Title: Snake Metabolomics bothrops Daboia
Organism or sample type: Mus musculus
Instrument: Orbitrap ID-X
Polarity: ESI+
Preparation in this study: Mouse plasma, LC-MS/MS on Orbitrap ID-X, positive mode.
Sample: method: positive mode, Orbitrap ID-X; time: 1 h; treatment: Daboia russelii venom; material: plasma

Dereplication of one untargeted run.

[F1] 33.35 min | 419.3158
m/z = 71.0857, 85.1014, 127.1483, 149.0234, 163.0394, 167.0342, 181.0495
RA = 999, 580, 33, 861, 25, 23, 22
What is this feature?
The ion is best explained as C26H43O4+.
Peaks:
71.0857: C5H11+
85.1014: C6H13+
149.0234: C8H5O3+

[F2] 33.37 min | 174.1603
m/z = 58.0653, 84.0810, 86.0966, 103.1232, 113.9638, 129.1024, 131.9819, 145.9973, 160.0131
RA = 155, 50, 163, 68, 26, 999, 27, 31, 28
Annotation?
Composition C8H20N3O+; not identified further. Confidence 0.98.
Peaks:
58.0653: C3H8N+ (C5H12N2O lost)
84.0810: C5H10N+ (C3H10N2O lost)
86.0966: C5H12N+ (C3H8N2O lost)
103.1232: C5H15N2+ (C3H5NO lost)
129.1024: C6H13N2O+ (C2H7N lost)
Chance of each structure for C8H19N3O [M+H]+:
1-[3-(dimethylamino)propyl]-3-ethylurea, CCNC(=O)NCCCN(C)C 0.30
3-[3-(dimethylamino)propyl]-1,1-dimethylurea, CN(C)CCCNC(=O)N(C)C 0.03
not listed 0.67

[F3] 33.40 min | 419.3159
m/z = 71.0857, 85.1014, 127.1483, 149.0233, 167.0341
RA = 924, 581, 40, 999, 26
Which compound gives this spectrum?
C26H43O4+ fits the precursor and fragments; [M+H]+ of C26H42O4. Structure not assigned.
Peaks:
71.0857: C5H11+
85.1014: C6H13+
127.1483: C9H19+
149.0233: C8H5O3+

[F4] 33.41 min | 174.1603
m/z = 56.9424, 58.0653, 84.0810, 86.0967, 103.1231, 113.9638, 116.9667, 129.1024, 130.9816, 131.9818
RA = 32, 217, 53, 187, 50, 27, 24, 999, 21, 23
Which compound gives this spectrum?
Composition C8H20N3O+; not identified further. Confidence 0.98.
Peaks:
58.0653: C3H8N+ (C5H12N2O lost)
84.0810: C5H10N+ (C3H10N2O lost)
86.0967: C5H12N+ (C3H8N2O lost)
103.1231: C5H15N2+ (C3H5NO lost)
129.1024: C6H13N2O+ (C2H7N lost)
Chance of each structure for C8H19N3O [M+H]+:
1-[3-(dimethylamino)propyl]-3-ethylurea, CCNC(=O)NCCCN(C)C 0.30
3-[3-(dimethylamino)propyl]-1,1-dimethylurea, CN(C)CCCNC(=O)N(C)C 0.03
not listed 0.67

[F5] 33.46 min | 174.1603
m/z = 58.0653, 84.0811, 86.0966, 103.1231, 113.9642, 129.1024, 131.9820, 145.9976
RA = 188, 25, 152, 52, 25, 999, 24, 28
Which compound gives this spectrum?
Composition C8H20N3O+; not identified further. Confidence 0.98.
Peaks:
58.0653: C3H8N+ (C5H12N2O lost)
86.0966: C5H12N+ (C3H8N2O lost)
103.1231: C5H15N2+ (C3H5NO lost)
129.1024: C6H13N2O+ (C2H7N lost)
Chance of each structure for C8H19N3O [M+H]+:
1-[3-(dimethylamino)propyl]-3-ethylurea, CCNC(=O)NCCCN(C)C 0.30
3-[3-(dimethylamino)propyl]-1,1-dimethylurea, CN(C)CCCNC(=O)N(C)C 0.03
not listed 0.67

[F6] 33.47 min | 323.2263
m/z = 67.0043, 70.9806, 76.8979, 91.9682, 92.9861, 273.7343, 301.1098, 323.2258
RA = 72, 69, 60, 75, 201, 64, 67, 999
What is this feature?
No annotation.

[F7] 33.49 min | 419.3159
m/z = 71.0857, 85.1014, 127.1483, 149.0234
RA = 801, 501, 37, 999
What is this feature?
Formula C26H42O4 ([M+H]+), rings plus double bonds: 6. No structure assigned.
Peaks:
71.0857: C5H11+
85.1014: C6H13+
149.0234: C8H5O3+

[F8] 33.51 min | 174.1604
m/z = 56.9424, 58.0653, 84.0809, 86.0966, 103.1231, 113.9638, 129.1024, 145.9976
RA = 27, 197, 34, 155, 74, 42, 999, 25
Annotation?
Composition C8H20N3O+; not identified further. Confidence 0.98.
Peaks:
58.0653: C3H8N+ (C5H12N2O lost)
86.0966: C5H12N+ (C3H8N2O lost)
103.1231: C5H15N2+ (C3H5NO lost)
129.1024: C6H13N2O+ (C2H7N lost)
Chance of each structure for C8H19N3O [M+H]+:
1-[3-(dimethylamino)propyl]-3-ethylurea, CCNC(=O)NCCCN(C)C 0.30
3-[3-(dimethylamino)propyl]-1,1-dimethylurea, CN(C)CCCNC(=O)N(C)C 0.03
not listed 0.67

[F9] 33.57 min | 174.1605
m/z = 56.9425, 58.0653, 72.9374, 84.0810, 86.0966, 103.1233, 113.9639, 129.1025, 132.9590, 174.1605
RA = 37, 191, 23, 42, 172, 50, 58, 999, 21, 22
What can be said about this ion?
Composition C8H20N3O+; not identified further. Confidence 0.98.
Peaks:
58.0653: C3H8N+ (C5H12N2O lost)
84.0810: C5H10N+ (C3H10N2O lost)
86.0966: C5H12N+ (C3H8N2O lost)
103.1233: C5H15N2+ (C3H5NO lost)
129.1025: C6H13N2O+ (C2H7N lost)
174.1605: precursor
Chance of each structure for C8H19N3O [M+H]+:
1-[3-(dimethylamino)propyl]-3-ethylurea, CCNC(=O)NCCCN(C)C 0.30
3-[3-(dimethylamino)propyl]-1,1-dimethylurea, CN(C)CCCNC(=O)N(C)C 0.03
not listed 0.67

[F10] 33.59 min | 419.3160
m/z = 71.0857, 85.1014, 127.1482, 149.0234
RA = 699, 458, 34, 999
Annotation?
The ion is best explained as C26H43O4+.
Peaks:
71.0857: C5H11+
85.1014: C6H13+
149.0234: C8H5O3+

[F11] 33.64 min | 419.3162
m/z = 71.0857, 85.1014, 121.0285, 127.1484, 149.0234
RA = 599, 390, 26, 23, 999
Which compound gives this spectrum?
Formula only (level 4): C26H42O4, [M+H]+.
Peaks:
71.0857: C5H11+
85.1014: C6H13+
149.0234: C8H5O3+

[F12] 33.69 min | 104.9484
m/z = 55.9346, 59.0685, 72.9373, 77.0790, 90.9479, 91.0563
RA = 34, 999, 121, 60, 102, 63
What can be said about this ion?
Not annotated.

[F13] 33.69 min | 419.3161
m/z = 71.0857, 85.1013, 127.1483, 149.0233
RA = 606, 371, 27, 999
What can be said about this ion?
Formula only (level 4): C26H42O4, [M+H]+.
Peaks:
71.0857: C5H11+
85.1013: C6H13+
149.0233: C8H5O3+

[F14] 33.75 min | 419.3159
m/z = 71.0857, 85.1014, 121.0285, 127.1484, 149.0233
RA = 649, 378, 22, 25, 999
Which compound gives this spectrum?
Level 4: C26H42O4 | [M+H]+.
Peaks:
71.0857: C5H11+
85.1014: C6H13+
149.0233: C8H5O3+

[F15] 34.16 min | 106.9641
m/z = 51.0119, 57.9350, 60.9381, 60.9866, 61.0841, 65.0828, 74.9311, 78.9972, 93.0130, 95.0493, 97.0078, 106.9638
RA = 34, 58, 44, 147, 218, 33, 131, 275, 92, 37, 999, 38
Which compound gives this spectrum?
No annotation.

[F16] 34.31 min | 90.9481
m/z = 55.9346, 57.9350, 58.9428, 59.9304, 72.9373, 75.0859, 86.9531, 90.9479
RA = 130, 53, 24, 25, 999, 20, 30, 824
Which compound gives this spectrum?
No confident match or formula.

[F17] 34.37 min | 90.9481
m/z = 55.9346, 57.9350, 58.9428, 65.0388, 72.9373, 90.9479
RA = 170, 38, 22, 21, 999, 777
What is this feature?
Unassigned.

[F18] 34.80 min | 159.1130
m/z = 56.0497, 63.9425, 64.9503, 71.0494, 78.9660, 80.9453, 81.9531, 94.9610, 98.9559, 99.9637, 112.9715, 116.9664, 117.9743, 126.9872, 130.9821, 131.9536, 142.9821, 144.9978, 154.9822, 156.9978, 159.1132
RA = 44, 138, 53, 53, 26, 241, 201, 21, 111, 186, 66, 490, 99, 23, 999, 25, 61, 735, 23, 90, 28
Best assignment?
Unassigned.

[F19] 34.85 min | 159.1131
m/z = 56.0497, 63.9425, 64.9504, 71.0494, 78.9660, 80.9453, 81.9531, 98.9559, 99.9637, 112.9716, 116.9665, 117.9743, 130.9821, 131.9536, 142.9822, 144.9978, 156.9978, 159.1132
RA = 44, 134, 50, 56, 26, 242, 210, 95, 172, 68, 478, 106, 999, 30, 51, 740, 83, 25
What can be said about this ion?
No annotation.

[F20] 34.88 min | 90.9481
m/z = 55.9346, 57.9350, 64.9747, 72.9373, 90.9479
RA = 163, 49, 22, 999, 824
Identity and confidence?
No confident match or formula.

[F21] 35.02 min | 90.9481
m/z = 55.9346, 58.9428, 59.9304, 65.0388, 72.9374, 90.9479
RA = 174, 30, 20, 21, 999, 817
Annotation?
No annotation.

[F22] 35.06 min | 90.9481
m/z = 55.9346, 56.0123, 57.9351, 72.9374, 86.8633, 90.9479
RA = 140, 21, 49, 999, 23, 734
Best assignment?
No annotation.

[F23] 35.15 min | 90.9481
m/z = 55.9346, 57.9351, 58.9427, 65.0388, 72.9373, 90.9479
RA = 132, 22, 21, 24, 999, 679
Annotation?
Unassigned.

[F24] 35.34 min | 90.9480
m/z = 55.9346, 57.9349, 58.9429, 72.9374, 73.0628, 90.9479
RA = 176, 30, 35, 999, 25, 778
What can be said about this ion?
Not annotated.

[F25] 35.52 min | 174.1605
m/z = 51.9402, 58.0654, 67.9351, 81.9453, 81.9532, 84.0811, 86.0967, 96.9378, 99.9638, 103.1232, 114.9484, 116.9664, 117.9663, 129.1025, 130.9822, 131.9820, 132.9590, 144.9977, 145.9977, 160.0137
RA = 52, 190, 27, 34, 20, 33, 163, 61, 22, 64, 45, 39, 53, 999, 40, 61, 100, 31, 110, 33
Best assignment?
Composition C8H20N3O+; not identified further. Confidence 0.98.
Peaks:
58.0654: C3H8N+ (C5H12N2O lost)
86.0967: C5H12N+ (C3H8N2O lost)
103.1232: C5H15N2+ (C3H5NO lost)
129.1025: C6H13N2O+ (C2H7N lost)
Chance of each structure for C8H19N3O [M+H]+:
1-[3-(dimethylamino)propyl]-3-ethylurea, CCNC(=O)NCCCN(C)C 0.30
3-[3-(dimethylamino)propyl]-1,1-dimethylurea, CN(C)CCCNC(=O)N(C)C 0.03
not listed 0.67
